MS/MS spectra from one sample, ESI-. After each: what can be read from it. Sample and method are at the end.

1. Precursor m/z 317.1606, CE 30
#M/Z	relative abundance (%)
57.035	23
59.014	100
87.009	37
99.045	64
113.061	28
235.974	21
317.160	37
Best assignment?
Ion formula C15H25O7-; adduct and structure open. (p = 0.92). tR 17.5 min.
Peak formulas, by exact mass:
  317.160 C15H25O7- (precursor)
  113.061 C6H9O2-
  99.045 C5H7O2-
  87.009 C3H3O3-
  59.014 C2H3O2-
  57.035 C3H5O-

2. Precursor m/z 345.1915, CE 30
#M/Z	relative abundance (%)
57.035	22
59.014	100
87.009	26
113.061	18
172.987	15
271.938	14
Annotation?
Ion formula C17H29O7-; adduct and structure open. (p = 0.98). tR 17.5 min.
Peak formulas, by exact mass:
  113.061 C6H9O2-
  87.009 C3H3O3-
  59.014 C2H3O2-
  57.035 C3H5O-

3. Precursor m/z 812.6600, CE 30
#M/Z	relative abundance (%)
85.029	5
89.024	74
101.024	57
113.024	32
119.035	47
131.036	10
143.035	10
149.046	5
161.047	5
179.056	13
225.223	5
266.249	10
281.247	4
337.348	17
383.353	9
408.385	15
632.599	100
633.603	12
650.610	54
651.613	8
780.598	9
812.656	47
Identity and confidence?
Lipid HexCer 41:1;O3 (C47H91NO9, [M-H]-); chains and positions are not fixed. (p = 0.98). tR 17.5 min.
Peak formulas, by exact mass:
  812.656 C47H90NO9- (precursor)
  650.610 C41H80NO4-
  632.599 C41H78NO3-
  408.385 C26H50NO2-
  383.353 C24H47O3-
  337.348 C23H45O-
  266.249 C17H32NO-
  225.223 C15H29O-
  179.056 C6H11O6-
  149.046 C5H9O5-
  143.035 C6H7O4-
  131.036 C5H7O4-
  119.035 C4H7O4-
  113.024 C5H5O3-
  101.024 C4H5O3-
  89.024 C3H5O3-
  85.029 C4H5O2-

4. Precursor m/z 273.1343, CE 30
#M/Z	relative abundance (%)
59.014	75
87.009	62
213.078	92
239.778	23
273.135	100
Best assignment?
Ion formula C13H21O6-; adduct and structure open. (p = 0.99). tR 17.5 min.
Peak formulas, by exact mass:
  273.135 C13H21O6- (precursor)
  213.078 C10H13O5-
  87.009 C3H3O3-
  59.014 C2H3O2-

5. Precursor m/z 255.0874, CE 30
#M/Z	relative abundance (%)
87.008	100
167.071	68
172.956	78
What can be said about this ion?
Ion formula C12H15O6-; adduct and structure open. (p = 0.96). tR 17.5 min.
Peak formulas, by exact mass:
  167.071 C9H11O3-
  87.008 C3H3O3-

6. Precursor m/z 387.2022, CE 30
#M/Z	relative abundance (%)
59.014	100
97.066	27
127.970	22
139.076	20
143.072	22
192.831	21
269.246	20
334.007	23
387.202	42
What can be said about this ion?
Ion formula C19H31O8-; adduct and structure open. (p = 0.97). tR 17.5 min.
Peak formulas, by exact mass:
  387.202 C19H31O8- (precursor)
  143.072 C7H11O3-
  139.076 C8H11O2-
  97.066 C6H9O-
  59.014 C2H3O2-

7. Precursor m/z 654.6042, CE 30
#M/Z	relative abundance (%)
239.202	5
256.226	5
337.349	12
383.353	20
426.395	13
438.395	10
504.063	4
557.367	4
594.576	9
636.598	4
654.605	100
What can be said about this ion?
Ion formula C40H80NO5-; adduct and structure open. Class: Sphingolipids. (p = 0.97). tR 17.5 min.
Peak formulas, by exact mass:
  654.605 C40H80NO5- (precursor)
  438.395 C27H52NO3-
  426.395 C26H52NO3-
  383.353 C24H47O3-
  337.349 C23H45O-
  239.202 C15H27O2-

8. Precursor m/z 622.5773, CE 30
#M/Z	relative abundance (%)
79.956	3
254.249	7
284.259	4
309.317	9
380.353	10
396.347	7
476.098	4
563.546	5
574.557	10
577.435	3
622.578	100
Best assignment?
Ion formula C39H76NO4-; adduct and structure open. (p = 1.00). tR 17.5 min.
Peak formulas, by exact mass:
  622.578 C39H76NO4- (precursor)
  574.557 C38H72NO2-
  396.347 C24H46NO3-
  380.353 C24H46NO2-
  309.317 C21H41O-
  284.259 C17H34NO2-
  254.249 C16H32NO-

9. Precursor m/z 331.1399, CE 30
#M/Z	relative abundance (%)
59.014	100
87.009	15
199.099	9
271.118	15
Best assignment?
Ion formula C15H23O8-; adduct and structure open. (p = 0.99). tR 17.5 min.
Peak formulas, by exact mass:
  271.118 C13H19O6-
  87.009 C3H3O3-
  59.014 C2H3O2-

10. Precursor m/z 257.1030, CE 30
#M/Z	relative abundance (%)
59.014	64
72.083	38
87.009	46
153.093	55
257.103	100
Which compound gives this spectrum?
Ion formula C12H17O6-; adduct and structure open. (p = 0.99). tR 17.5 min.
Peak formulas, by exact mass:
  257.103 C12H17O6- (precursor)
  153.093 C9H13O2-
  87.009 C3H3O3-
  59.014 C2H3O2-

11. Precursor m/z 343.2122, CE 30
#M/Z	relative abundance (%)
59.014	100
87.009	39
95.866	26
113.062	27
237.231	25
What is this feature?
Ion formula C18H31O6-; adduct and structure open. (p = 0.96). tR 17.5 min.
Peak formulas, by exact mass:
  87.009 C3H3O3-
  59.014 C2H3O2-

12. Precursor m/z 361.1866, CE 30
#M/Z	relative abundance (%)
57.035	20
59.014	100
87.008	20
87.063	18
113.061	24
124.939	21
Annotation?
Ion formula C17H29O8-; adduct and structure open. (p = 0.95). tR 17.5 min.
Peak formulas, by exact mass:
  113.061 C6H9O2-
  87.008 C3H3O3-
  59.014 C2H3O2-
  57.035 C3H5O-

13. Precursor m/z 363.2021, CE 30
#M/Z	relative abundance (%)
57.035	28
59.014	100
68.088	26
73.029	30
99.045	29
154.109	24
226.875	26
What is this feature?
Ion formula C17H31O8-; adduct and structure open. (p = 0.98). tR 17.5 min.
Peak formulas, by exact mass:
  99.045 C5H7O2-
  73.029 C3H5O2-
  59.014 C2H3O2-
  57.035 C3H5O-

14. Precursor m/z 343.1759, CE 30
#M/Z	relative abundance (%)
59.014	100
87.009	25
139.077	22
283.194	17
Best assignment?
Ion formula C17H27O7-; adduct and structure open. (p = 0.99). tR 17.5 min.
Peak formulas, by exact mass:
  139.077 C8H11O2-
  87.009 C3H3O3-
  59.014 C2H3O2-

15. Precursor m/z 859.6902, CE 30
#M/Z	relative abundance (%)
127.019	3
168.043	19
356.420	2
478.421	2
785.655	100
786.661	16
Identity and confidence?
Lipid SM 41:1;O2 (C46H93N2O6P, [M+CH3COO]-); chains and positions are not fixed. (p = 0.97). tR 17.5 min.
Peak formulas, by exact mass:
  785.655 C45H90N2O6P-
  168.043 C4H11NO4P-

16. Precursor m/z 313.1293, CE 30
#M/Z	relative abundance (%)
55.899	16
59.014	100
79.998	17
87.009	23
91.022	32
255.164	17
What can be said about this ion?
Ion formula C15H21O7-; adduct and structure open. This ion alone may not settle the call. (p = 0.95). tR 17.5 min.
Peak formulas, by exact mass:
  87.009 C3H3O3-
  59.014 C2H3O2-

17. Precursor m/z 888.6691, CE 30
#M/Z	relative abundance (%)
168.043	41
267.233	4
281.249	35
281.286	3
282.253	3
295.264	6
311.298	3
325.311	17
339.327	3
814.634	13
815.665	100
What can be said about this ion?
Head-group and chain ions give phosphatidylcholine: PC 18:1_21:0, C47H92NO8P, [M+CH3COO]-. tR 17.5 min.
Peak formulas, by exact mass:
  814.634 C46H89NO8P-
  325.311 C21H41O2-
  295.264 C19H35O2-
  281.249 C18H33O2-
  168.043 C4H11NO4P-

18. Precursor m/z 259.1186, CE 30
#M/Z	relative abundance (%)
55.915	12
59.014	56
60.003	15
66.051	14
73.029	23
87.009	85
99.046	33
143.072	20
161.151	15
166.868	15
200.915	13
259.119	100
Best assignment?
Ion formula C12H19O6-; adduct and structure open. (p = 1.00). tR 17.5 min.
Peak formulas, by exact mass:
  259.119 C12H19O6- (precursor)
  143.072 C7H11O3-
  99.046 C5H7O2-
  87.009 C3H3O3-
  73.029 C3H5O2-
  59.014 C2H3O2-

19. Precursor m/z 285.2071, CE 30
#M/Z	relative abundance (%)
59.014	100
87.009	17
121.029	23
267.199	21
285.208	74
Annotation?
Ion formula C16H29O4-; adduct and structure open. (p = 1.00). tR 17.5 min.
Peak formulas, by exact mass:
  285.208 C16H29O4- (precursor)
  121.029 C7H5O2-
  87.009 C3H3O3-
  59.014 C2H3O2-

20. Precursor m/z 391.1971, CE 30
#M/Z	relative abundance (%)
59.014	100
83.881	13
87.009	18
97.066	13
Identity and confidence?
Ion formula C18H31O9-; adduct and structure open. (p = 0.93). tR 17.5 min.
Peak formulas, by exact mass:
  97.066 C6H9O-
  87.009 C3H3O3-
  59.014 C2H3O2-

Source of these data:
Source: Caenorhabditis elegans
MS platform: Thermo Orbitrap ID-X Tribrid
Medium: NGM plates with OP50, 51 mM NaCl
Time: day 1 adult
Genotype: wild type
Material: whole worms (day 1 adults)
Method: negative mode lipidomics, C18
Sample: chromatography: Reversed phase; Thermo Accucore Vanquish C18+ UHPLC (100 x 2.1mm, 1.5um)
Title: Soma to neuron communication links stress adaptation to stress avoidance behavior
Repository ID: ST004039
